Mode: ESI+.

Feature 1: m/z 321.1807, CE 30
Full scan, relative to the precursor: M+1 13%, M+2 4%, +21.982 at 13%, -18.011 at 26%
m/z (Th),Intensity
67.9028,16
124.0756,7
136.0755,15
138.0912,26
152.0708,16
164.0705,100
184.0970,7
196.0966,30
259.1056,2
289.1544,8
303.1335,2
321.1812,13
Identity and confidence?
Formula only (level 4): C17H24N2O4, [M+H]+. RT = 513 s.
Peak formulas, by exact mass: 321.1812: C17H25N2O4+ precursor; 289.1544: C16H21N2O3+ loss of CH4O; 196.0966: C10H14NO3+; 184.0970: C9H14NO3+; 164.0705: C9H10NO2+; 152.0708: C8H10NO2+; 138.0912: C8H12NO+; 136.0755: C8H10NO+; 124.0756: C7H10NO+

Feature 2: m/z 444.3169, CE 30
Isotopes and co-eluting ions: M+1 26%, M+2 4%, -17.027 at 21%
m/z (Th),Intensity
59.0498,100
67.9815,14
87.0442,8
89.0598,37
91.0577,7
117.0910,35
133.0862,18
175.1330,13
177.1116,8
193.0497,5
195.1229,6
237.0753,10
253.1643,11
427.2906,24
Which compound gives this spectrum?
Likely formula C20H42O9 ([M+NH4]+, ion C20H46NO9+). Class: Organooxygen compounds. RT = 522 s.
Peak formulas, by exact mass: 427.2906: C20H43O9+ loss of NH3; 253.1643: C11H25O6+; 195.1229: C8H19O5+; 177.1116: C8H17O4+; 175.1330: C9H19O3+; 133.0862: C6H13O3+; 117.0910: C6H13O2+; 89.0598: C4H9O2+; 87.0442: C4H7O2+; 59.0498: C3H7O+
Candidates for C20H42O9 [M+NH4]+, with the chance of each: CC(CO)OCC(C)OCC(C)OCC(C)OCCOCCOCCOCCO (in silico), p=0.17; CC(O)COC(C)COC(C)COC(C)COCCOCCOCCOCCO (in silico), p=0.03; none of these, p=0.80

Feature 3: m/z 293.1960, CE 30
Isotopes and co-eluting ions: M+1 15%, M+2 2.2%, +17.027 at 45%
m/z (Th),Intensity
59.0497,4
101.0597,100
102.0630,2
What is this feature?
Likely formula C14H28O6 ([M+H]+, ion C14H29O6+). RT = 595 s.
Peak formulas, by exact mass: 101.0597: C5H9O2+; 59.0497: C3H7O+

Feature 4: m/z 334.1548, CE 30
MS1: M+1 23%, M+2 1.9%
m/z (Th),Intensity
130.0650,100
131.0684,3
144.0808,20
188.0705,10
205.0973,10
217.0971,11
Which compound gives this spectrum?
C20H19N3O2, [M+H]+, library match (level 2). SMILES O=C(O)C(Cc1c[nH]c2ccccc12)NCc1c[nH]c2ccccc12. RT = 517 s.
Peak formulas, by exact mass: 217.0971: C12H13N2O2+; 205.0973: C11H13N2O2+; 188.0705: C11H10NO2+ from *C(Cc1c[nH]c2ccccc12)C(=O)O; 144.0808: C10H10N+; 130.0650: C9H8N+ indolylmethyl (quinolinium)

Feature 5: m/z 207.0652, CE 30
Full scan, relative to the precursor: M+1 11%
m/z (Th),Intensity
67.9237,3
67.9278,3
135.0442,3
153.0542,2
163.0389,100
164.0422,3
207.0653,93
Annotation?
Ion formula C11H11O4+; adduct and structure open. RT = 582 s.
Peak formulas, by exact mass: 207.0653: C11H11O4+ precursor; 163.0389: C9H7O3+ loss of C2H4O

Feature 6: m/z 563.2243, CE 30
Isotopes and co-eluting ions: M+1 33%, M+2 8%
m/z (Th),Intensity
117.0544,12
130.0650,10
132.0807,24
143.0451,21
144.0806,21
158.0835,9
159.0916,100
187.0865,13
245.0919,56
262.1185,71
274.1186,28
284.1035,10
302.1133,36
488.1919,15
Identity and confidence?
Likely formula C28H30N6O7 ([M+H]+, ion C28H31N6O7+). Class: Polypeptides. RT = 475 s.
Peak formulas, by exact mass: 488.1919: C26H26N5O5+ loss of C2H5NO2; 302.1133: C15H16N3O4+; 284.1035: C15H14N3O3+; 274.1186: C14H16N3O3+; 262.1185: C13H16N3O3+; 245.0919: C13H13N2O3+; 187.0865: C11H11N2O+; 159.0916: C10H11N2+; 144.0806: C10H10N+; 143.0451: C5H7N2O3+; 132.0807: C9H10N+; 130.0650: C9H8N+; 117.0544: C5H9O3+
Candidates for C28H30N6O7 [M+H]+, with the chance of each: NC(CC(=O)O)C(=O)NC(Cc1c[nH]c2ccccc12)C(=O)NC(Cc1c[nH]c2ccccc12)C(=O)NCC(=O)O (in silico), p=0.14; NC(Cc1c[nH]c2ccccc12)C(=O)NC(CC(=O)O)C(=O)NC(Cc1c[nH]c2ccccc12)C(=O)NCC(=O)O (in silico), p=0.11; none of these, p=0.75

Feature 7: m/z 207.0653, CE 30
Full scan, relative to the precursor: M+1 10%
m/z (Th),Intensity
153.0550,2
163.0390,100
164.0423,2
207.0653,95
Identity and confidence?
Ion formula C11H11O4+; adduct and structure open. RT = 602 s.
Peak formulas, by exact mass: 207.0653: C11H11O4+ precursor; 163.0390: C9H7O3+ loss of C2H4O

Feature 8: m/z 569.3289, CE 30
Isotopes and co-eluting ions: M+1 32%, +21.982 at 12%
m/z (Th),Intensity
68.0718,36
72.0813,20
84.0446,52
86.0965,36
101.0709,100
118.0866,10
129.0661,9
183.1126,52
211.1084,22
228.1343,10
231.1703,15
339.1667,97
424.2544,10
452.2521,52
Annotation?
Likely formula C26H44N6O8 ([M+H]+, ion C26H45N6O8+). Class: Polypeptides. RT = 477 s.
Peak formulas, by exact mass: 424.2544: C20H34N5O5+; 339.1667: C15H23N4O5+; 231.1703: C11H23N2O3+; 228.1343: C10H18N3O3+; 211.1084: C10H15N2O3+; 183.1126: C9H15N2O2+; 129.0661: C5H9N2O2+; 118.0866: C5H12NO2+; 101.0709: C4H9N2O+; 86.0965: C5H12N+; 84.0446: C4H6NO+; 72.0813: C4H10N+
Candidates for C26H44N6O8 [M+H]+, with the chance of each: CCC(C)C(NC(=O)C(CCC(N)=O)NC(=O)C(NC(=O)C1CCC(=O)N1)C(C)C)C(=O)NC(C(=O)O)C(C)C (in silico), p=0.06; CC(C)CC(NC(=O)C(CCC(N)=O)NC(=O)C(NC(=O)C1CCC(=O)N1)C(C)C)C(=O)NC(C(=O)O)C(C)C (in silico), p=0.05; none of these, p=0.89

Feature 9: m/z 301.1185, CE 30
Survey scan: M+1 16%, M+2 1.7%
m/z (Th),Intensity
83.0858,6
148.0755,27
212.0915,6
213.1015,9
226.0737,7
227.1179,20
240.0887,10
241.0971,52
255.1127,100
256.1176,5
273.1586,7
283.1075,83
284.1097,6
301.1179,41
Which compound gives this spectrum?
Ion formula C16H17N2O4+; adduct and structure open. RT = 546 s.
Peak formulas, by exact mass: 301.1179: C16H17N2O4+ precursor; 283.1075: C16H15N2O3+ loss of H2O; 255.1127: C15H15N2O2+ loss of CH2O2; 241.0971: C14H13N2O2+ loss of C2H4O2; 227.1179: C14H15N2O+ loss of C2H2O3; 213.1015: C13H13N2O+ loss of C3H4O3; 212.0915: C10H14NO4+ loss of C6H3N; 148.0755: C9H10NO+; 83.0858: C6H11+

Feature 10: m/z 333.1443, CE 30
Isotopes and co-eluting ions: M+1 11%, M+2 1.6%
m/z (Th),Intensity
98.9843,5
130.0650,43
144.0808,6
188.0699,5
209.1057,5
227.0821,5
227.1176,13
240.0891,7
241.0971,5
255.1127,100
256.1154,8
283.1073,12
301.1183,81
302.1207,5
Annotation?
Likely formula C17H20N2O5 ([M+H]+, ion C17H21N2O5+). RT = 520 s.
Peak formulas, by exact mass: 301.1183: C16H17N2O4+ loss of CH4O; 283.1073: C16H15N2O3+ loss of CH6O2; 255.1127: C15H15N2O2+ loss of C2H6O3; 241.0971: C14H13N2O2+ loss of C3H8O3; 227.1176: C14H15N2O+; 227.0821: C13H11N2O2+; 188.0699: C11H10NO2+; 144.0808: C10H10N+; 130.0650: C9H8N+

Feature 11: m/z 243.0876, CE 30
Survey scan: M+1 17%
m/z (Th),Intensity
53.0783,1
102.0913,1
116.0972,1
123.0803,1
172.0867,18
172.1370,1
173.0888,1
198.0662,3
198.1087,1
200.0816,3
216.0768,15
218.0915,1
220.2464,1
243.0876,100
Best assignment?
C12H10N4O2, seen as [M+H]+; assigned to lumichrome, Cc1cc2nc3[nH]c(=O)[nH]c(=O)c3nc2cc1C. Class: Pteridines and derivatives. RT = 487 s.
Peak formulas, by exact mass: 243.0876: C12H11N4O2+ precursor; 216.0768: C11H10N3O2+ loss of HCN; 200.0816: C11H10N3O+ loss of HNCO; 198.0662: C11H8N3O+ loss of CH3NO; 172.0867: C10H10N3+ loss of C2HNO2
Candidates for C12H10N4O2 [M+H]+, with the chance of each: lumichrome, Cc1cc2nc3[nH]c(=O)[nH]c(=O)c3nc2cc1C, p=0.92; none of these, p=0.08

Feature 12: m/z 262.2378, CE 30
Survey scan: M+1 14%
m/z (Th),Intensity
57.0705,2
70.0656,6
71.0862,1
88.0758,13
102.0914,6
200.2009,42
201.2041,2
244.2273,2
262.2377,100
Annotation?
Ion formula C14H32NO3+; adduct and structure open. Class: Organonitrogen compounds. RT = 530 s.
Peak formulas, by exact mass: 262.2377: C14H32NO3+ precursor; 244.2273: C14H30NO2+ loss of H2O; 200.2009: C12H26NO+ loss of C2H6O2; 102.0914: C5H12NO+; 88.0758: C4H10NO+; 70.0656: C4H8N+; 57.0705: C4H9+

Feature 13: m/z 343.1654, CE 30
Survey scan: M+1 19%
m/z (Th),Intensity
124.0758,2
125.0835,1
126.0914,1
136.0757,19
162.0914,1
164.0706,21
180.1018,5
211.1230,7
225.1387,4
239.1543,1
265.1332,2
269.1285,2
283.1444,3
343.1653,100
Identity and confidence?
Ion formula C19H23N2O4+; adduct and structure open. May be an in-source fragment. RT = 570 s.
Peak formulas, by exact mass: 343.1653: C19H23N2O4+ precursor; 283.1444: C17H19N2O2+ loss of C2H4O2; 269.1285: C16H17N2O2+ loss of C3H6O2; 265.1332: C17H17N2O+ loss of C2H6O3; 239.1543: C16H19N2+; 225.1387: C15H17N2+; 211.1230: C14H15N2+; 180.1018: C10H14NO2+; 164.0706: C9H10NO2+; 162.0914: C10H12NO+; 136.0757: C8H10NO+; 126.0914: C7H12NO+; 124.0758: C7H10NO+

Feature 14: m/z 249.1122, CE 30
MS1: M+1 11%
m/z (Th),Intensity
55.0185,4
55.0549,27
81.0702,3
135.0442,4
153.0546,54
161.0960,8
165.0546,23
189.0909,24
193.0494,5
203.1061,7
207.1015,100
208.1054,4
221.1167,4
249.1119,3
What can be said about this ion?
Ion formula C14H17O4+; adduct and structure open. RT = 538 s.
Peak formulas, by exact mass: 249.1119: C14H17O4+ precursor; 207.1015: C12H15O3+ loss of C2H2O; 203.1061: C13H15O2+ loss of CH2O2; 193.0494: C10H9O4+ loss of C4H8; 189.0909: C12H13O2+ loss of C2H4O2; 165.0546: C9H9O3+ loss of C5H8O; 161.0960: C11H13O+ loss of C3H4O3; 153.0546: C8H9O3+ loss of C6H8O; 55.0549: C4H7+

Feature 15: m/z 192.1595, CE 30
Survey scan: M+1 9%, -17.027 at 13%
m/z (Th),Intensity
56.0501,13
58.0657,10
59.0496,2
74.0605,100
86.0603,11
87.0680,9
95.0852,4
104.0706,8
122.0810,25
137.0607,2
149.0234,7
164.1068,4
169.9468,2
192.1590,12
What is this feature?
Ion formula probably C9H22NO3+. RT = 471 s.
Peak formulas, by exact mass: 192.1590: C9H22NO3+ precursor; 122.0810: C4H12NO3+ loss of C5H10; 104.0706: C4H10NO2+ loss of C5H12O; 86.0603: C4H8NO+; 74.0605: C3H8NO+; 58.0657: C3H8N+; 56.0501: C3H6N+

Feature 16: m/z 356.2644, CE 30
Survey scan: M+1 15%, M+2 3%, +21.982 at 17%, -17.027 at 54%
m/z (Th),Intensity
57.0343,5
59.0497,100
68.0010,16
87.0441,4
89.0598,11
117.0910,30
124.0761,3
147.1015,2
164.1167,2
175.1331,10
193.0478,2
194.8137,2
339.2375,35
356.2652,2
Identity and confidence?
Likely formula C16H34O7 ([M+NH4]+, ion C16H38NO7+). Class: Organooxygen compounds. RT = 490 s.
Peak formulas, by exact mass: 356.2652: C16H38NO7+ precursor; 339.2375: C16H35O7+ loss of NH3; 175.1331: C9H19O3+; 117.0910: C6H13O2+; 89.0598: C4H9O2+; 59.0497: C3H7O+; 57.0343: C3H5O+
Candidates for C16H34O7 [M+NH4]+, with the chance of each: CC(CO)OCC(C)OCC(C)OCC(C)OCCOCCO (in silico), p=0.12; COCC(O)COC(C)COC(C)COC(C)COC(C)CO, p=0.05; OCCCOCCCOCCCOCCCOCCOCCO (in silico), p=0.04; CC(O)COC(C)COC(C)COC(C)COCCOCCO, p=0.03; none of these, p=0.76

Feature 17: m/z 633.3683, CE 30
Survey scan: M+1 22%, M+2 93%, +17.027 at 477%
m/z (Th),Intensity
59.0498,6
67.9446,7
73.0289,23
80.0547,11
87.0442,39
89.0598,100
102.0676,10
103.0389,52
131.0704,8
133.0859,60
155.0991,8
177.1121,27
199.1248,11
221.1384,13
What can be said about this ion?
Likely formula C28H56O15 ([M+H]+, ion C28H57O15+). RT = 561 s.
Peak formulas, by exact mass: 221.1384: C10H21O5+; 177.1121: C8H17O4+; 133.0859: C6H13O3+; 131.0704: C6H11O3+; 103.0389: C4H7O3+; 89.0598: C4H9O2+; 87.0442: C4H7O2+; 73.0289: C3H5O2+; 59.0498: C3H7O+
Candidates for C28H56O15 [M+H]+, with the chance of each: COC(=O)CCOCCOCCOCCOCCOCCOCCOCCOCCOCCOCCOCCOCCO, p=0.20; none of these, p=0.80

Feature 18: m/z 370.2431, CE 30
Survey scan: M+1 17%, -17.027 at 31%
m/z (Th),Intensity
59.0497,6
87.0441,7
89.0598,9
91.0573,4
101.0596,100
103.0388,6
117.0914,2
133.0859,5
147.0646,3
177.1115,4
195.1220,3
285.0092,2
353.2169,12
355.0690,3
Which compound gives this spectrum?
Likely formula C16H32O8 ([M+NH4]+, ion C16H36NO8+). RT = 505 s.
Peak formulas, by exact mass: 353.2169: C16H33O8+ loss of NH3; 177.1115: C8H17O4+; 133.0859: C6H13O3+; 103.0388: C4H7O3+; 101.0596: C5H9O2+; 89.0598: C4H9O2+; 87.0441: C4H7O2+; 59.0497: C3H7O+

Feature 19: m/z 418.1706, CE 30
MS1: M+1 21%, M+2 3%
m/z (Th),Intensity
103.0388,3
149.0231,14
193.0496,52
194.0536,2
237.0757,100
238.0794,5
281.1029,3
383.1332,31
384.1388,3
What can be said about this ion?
Likely formula C18H24O10 ([M+NH4]+, ion C18H28NO10+). Class: Benzene and substituted derivatives. RT = 508 s.
Peak formulas, by exact mass: 383.1332: C18H23O9+ loss of H2O + NH3; 237.0757: C12H13O5+; 193.0496: C10H9O4+; 149.0231: C8H5O3+

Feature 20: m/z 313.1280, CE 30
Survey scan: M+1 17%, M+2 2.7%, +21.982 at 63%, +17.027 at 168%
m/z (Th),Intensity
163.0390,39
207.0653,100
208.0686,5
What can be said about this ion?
Likely formula C15H20O7 ([M+H]+, ion C15H21O7+). RT = 602 s.
Peak formulas, by exact mass: 207.0653: C11H11O4+; 163.0390: C9H7O3+
Candidates for C15H20O7 [M+H]+, with the chance of each: COC(=O)c1ccc(C(=O)OCCOCCOCCO)cc1 (in silico), p=0.11; COC(=O)c1ccccc1C(=O)OCCOCCOCCO (in silico), p=0.04; none of these, p=0.85

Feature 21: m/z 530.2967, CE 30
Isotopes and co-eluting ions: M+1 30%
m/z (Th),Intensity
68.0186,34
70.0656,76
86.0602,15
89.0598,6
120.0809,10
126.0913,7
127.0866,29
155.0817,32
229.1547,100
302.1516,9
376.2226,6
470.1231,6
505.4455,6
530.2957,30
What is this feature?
Likely formula C27H39N5O6 ([M+H]+, ion C27H40N5O6+). Class: Polypeptides. RT = 495 s.
Peak formulas, by exact mass: 530.2957: C27H40N5O6+ precursor; 376.2226: C20H30N3O4+; 229.1547: C11H21N2O3+; 155.0817: C7H11N2O2+; 127.0866: C6H11N2O+; 126.0913: C7H12NO+; 120.0809: C8H10N+; 86.0602: C4H8NO+; 70.0656: C4H8N+
Candidates for C27H39N5O6 [M+H]+, with the chance of each: CCC(C)C(NC(=O)C1CCCN1C(=O)C(Cc1ccccc1)NC(=O)C1CCCN1C(=O)CN)C(=O)O, p=0.49; CC(C)CC(NC(=O)C1CCCN1C(=O)C(Cc1ccccc1)NC(=O)C1CCCN1C(=O)CN)C(=O)O, p=0.21; none of these, p=0.30

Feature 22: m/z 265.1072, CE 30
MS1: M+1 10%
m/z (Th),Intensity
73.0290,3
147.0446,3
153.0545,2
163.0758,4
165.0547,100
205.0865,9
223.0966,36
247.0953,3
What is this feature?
Ion formula C14H17O5+; adduct and structure open. RT = 556 s.
Peak formulas, by exact mass: 223.0966: C12H15O4+ loss of C2H2O; 205.0865: C12H13O3+ loss of C2H4O2; 165.0547: C9H9O3+

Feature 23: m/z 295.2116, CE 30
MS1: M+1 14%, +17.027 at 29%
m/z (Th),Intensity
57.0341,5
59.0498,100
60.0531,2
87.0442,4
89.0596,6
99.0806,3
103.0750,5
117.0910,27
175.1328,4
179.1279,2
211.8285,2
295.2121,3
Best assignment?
Likely formula C14H30O6 ([M+H]+, ion C14H31O6+). Class: Organooxygen compounds. RT = 469 s.
Peak formulas, by exact mass: 295.2121: C14H31O6+ precursor; 175.1328: C9H19O3+; 117.0910: C6H13O2+; 103.0750: C5H11O2+; 89.0596: C4H9O2+; 87.0442: C4H7O2+; 59.0498: C3H7O+; 57.0341: C3H5O+
Candidates for C14H30O6 [M+H]+, with the chance of each: COCCOCCCOCCCOCCOCCOC (in silico), p=0.08; CC(O)COCC(C)OCCOC(C)COCC(C)O, p=0.06; CC(O)COC(C)COCCOCC(C)OCC(C)O, p=0.05; OCCCOCCCOCCCOCCOCCCO (in silico), p=0.03; none of these, p=0.78

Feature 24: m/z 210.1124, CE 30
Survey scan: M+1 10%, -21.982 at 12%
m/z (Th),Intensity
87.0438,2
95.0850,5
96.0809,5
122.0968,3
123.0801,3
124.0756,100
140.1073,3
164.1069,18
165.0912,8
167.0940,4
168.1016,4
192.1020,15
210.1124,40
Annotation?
Likely formula C11H15NO3 ([M+H]+, ion C11H16NO3+). RT = 478 s.
Peak formulas, by exact mass: 210.1124: C11H16NO3+ precursor; 192.1020: C11H14NO2+ loss of H2O; 165.0912: C10H13O2+ loss of CH3NO; 164.1069: C10H14NO+ loss of CH2O2; 124.0756: C7H10NO+ loss of C4H6O2; 96.0809: C6H10N+; 95.0850: C7H11+

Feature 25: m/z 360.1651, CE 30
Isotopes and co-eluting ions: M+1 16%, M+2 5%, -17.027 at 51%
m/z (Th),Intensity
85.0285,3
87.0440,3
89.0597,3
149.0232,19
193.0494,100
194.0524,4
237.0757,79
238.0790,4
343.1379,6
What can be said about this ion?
Likely formula C16H22O8 ([M+NH4]+, ion C16H26NO8+). Class: Benzene and substituted derivatives. RT = 478 s.
Peak formulas, by exact mass: 343.1379: C16H23O8+ loss of NH3; 193.0494: C10H9O4+; 149.0232: C8H5O3+
Candidates for C16H22O8 [M+NH4]+, with the chance of each: O=C(OCCO)c1ccc(C(=O)OCCOCCOCCO)cc1, p=0.45; bis[2-(2-hydroxyethoxy)ethyl] benzene-1,4-dicarboxylate, O=C(OCCOCCO)c1ccc(C(=O)OCCOCCO)cc1, p=0.22; bis[2-(2-hydroxyethoxy)ethyl] benzene-1,2-dicarboxylate, O=C(OCCOCCO)c1ccccc1C(=O)OCCOCCO, p=0.07; bis[2-(2-hydroxyethoxy)ethyl] benzene-1,3-dicarboxylate, O=C(OCCOCCO)c1cccc(C(=O)OCCOCCO)c1, p=0.05; none of these, p=0.21

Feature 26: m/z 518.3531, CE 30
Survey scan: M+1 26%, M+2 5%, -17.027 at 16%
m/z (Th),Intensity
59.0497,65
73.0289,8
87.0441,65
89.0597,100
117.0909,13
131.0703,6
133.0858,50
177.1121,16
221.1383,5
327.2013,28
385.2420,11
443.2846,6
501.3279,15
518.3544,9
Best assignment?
Likely formula C23H48O11 ([M+NH4]+, ion C23H52NO11+). Class: Organooxygen compounds. RT = 502 s.
Peak formulas, by exact mass: 518.3544: C23H52NO11+ precursor; 501.3279: C23H49O11+ loss of NH3; 443.2846: C20H43O10+ loss of C3H9NO; 385.2420: C17H37O9+; 327.2013: C14H31O8+; 221.1383: C10H21O5+; 177.1121: C8H17O4+; 133.0858: C6H13O3+; 131.0703: C6H11O3+; 117.0909: C6H13O2+; 89.0597: C4H9O2+; 87.0441: C4H7O2+; 73.0289: C3H5O2+; 59.0497: C3H7O+
Candidates for C23H48O11 [M+NH4]+, with the chance of each: CC(CO)OCC(C)OCC(C)OCCOCCOCCOCCOCCOCCOCCO (in silico), p=0.16; none of these, p=0.84

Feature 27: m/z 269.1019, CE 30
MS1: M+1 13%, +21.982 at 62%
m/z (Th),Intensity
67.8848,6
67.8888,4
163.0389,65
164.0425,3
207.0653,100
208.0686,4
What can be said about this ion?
Likely formula C13H16O6 ([M+H]+, ion C13H17O6+). Class: Benzene and substituted derivatives. RT = 581 s.
Peak formulas, by exact mass: 207.0653: C11H11O4+ loss of C2H6O2; 163.0389: C9H7O3+
Candidates for C13H16O6 [M+H]+, with the chance of each: Cochphthester A, COC(=O)c1ccccc1C(=O)OCCOCCO, p=0.21; COC(=O)c1ccc(C(=O)OCCOCCO)cc1 (in silico), p=0.13; none of these, p=0.66

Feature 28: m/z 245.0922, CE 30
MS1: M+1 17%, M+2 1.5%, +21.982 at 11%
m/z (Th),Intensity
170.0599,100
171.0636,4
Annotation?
Likely formula C13H12N2O3 ([M+H]+, ion C13H13N2O3+). Class: Carboxylic acids and derivatives. RT = 475 s.
Peak formulas, by exact mass: 170.0599: C11H8NO+ loss of C2H5NO2
Candidates for C13H12N2O3 [M+H]+, with the chance of each: Indolyl-3-acryloylglycine, O=C(O)CNC(=O)C=Cc1c[nH]c2ccccc12, p=0.30; 2-[3-(1H-indol-2-yl)prop-2-enoylamino]acetic acid, O=C(O)CNC(=O)C=Cc1cc2ccccc2[nH]1, p=0.18; none of these, p=0.52

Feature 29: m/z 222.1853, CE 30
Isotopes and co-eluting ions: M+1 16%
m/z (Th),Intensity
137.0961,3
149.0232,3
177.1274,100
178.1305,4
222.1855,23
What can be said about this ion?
Ion formula C14H24NO+; adduct and structure open. RT = 576 s.
Peak formulas, by exact mass: 222.1855: C14H24NO+ precursor; 177.1274: C12H17O+ loss of C2H7N

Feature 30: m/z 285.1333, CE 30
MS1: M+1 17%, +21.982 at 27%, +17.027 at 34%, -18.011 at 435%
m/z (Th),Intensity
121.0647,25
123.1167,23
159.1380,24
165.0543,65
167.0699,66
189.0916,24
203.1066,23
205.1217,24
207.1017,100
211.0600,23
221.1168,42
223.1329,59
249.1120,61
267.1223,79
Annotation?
Likely formula C14H20O6 ([M+H]+, ion C14H21O6+). RT = 538 s.
Peak formulas, by exact mass: 267.1223: C14H19O5+ loss of H2O; 249.1120: C14H17O4+ loss of 2 H2O; 223.1329: C13H19O3+ loss of CH2O3; 221.1168: C13H17O3+ loss of CH2O2 + H2O; 211.0600: C10H11O5+ loss of C4H10O; 207.1017: C12H15O3+ loss of C2H6O3; 205.1217: C13H17O2+ loss of CH4O4; 203.1066: C13H15O2+ loss of CH6O4; 189.0916: C12H13O2+ loss of C2H8O4; 167.0699: C9H11O3+; 165.0543: C9H9O3+; 123.1167: C9H15+; 121.0647: C8H9O+
Candidates for C14H20O6 [M+H]+, with the chance of each: Cc1c(CCCC(C)O)oc(CCC(=O)O)c1C(=O)O, p=0.11; Rhytismatone A, CCCCCCCC(O)=C1C(=O)CC(C(=O)O)OC1=O, p=0.03; CCCCC(O)c1oc(CCC(=O)O)c(C(=O)O)c1C (in silico), p=0.03; none of these, p=0.83

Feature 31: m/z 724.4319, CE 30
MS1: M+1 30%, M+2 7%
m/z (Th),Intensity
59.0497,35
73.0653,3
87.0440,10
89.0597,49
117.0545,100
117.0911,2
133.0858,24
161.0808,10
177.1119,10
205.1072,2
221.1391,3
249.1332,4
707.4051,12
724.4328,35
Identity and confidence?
Likely formula C31H62O17 ([M+NH4]+, ion C31H66NO17+). Class: Carboxylic acids and derivatives. RT = 514 s.
Peak formulas, by exact mass: 724.4328: C31H66NO17+ precursor; 707.4051: C31H63O17+ loss of NH3; 177.1119: C8H17O4+; 161.0808: C7H13O4+; 133.0858: C6H13O3+; 117.0545: C5H9O3+; 89.0597: C4H9O2+; 87.0440: C4H7O2+; 59.0497: C3H7O+
Candidates for C31H62O17 [M+NH4]+, with the chance of each: COC(=O)COCCOCCOCCOCCOCCOCCOCCOCCOCCOCCOCCOCCOCCOCCO, p=0.44; O=C(O)CCOCCOCCOCCOCCOCCOCCOCCOCCOCCOCCOCCOCCOCCOCCO, p=0.09; none of these, p=0.47

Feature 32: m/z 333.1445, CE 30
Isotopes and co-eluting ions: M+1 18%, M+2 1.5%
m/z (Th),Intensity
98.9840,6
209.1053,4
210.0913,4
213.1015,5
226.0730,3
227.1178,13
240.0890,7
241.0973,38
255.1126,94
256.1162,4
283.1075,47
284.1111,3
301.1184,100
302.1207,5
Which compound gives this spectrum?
Likely formula C17H20N2O5 ([M+H]+, ion C17H21N2O5+). RT = 546 s.
Peak formulas, by exact mass: 301.1184: C16H17N2O4+ loss of CH4O; 283.1075: C16H15N2O3+ loss of CH6O2; 255.1126: C15H15N2O2+ loss of C2H6O3; 241.0973: C14H13N2O2+ loss of C3H8O3; 227.1178: C14H15N2O+; 213.1015: C13H13N2O+

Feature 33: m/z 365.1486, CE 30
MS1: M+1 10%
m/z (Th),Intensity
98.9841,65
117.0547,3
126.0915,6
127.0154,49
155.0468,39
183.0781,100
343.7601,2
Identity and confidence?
Ion formula C12H31O8P2+; adduct and structure open. Class: Organic phosphoric acids and derivatives. RT = 515 s.
Peak formulas, by exact mass: 183.0781: C6H16O4P+; 155.0468: C4H12O4P+; 127.0154: C2H8O4P+; 98.9841: H4O4P+

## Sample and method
Instrument: Thermo Scientific Q Exactive Plus
MassIVE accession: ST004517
